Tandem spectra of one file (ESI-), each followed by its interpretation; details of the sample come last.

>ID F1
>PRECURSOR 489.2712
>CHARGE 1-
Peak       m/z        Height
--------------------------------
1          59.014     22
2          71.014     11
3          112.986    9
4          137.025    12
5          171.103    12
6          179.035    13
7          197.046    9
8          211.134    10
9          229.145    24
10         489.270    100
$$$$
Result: Composition C24H41O10-; not identified further. Likely class: Fatty Acyls. (p = 0.99). Collision energy 27.5.

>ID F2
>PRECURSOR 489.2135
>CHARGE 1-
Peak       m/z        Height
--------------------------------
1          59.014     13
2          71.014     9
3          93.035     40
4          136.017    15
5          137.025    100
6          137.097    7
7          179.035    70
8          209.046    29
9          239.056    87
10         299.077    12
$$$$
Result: Ion C26H33O9-, likely [M-H]- of C26H34O9; structure open. (p = 0.99). Collision energy 27.5.

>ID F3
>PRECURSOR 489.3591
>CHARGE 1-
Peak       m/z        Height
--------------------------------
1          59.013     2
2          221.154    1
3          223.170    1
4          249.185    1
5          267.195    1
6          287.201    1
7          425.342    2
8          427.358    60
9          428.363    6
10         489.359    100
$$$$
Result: Composition C30H49O5-; not identified further. (p = 1.00). Collision energy 27.5.

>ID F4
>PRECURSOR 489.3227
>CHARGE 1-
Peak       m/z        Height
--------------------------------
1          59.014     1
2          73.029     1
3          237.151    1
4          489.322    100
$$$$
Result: Composition C29H45O6-; not identified further. (p = 0.95). Collision energy 27.5.

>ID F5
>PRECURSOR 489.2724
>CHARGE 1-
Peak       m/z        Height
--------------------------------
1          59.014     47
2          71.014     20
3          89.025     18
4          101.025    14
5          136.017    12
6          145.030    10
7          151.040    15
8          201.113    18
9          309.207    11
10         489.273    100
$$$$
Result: Composition C24H41O10-; not identified further. (p = 1.00). Collision energy 27.5.

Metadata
Source given for the study: Punica granatum
Mass spectrometer: Q Exactive
Dataset: Reference metabolome of Punica granatum, several tissues, redundant spectra removed
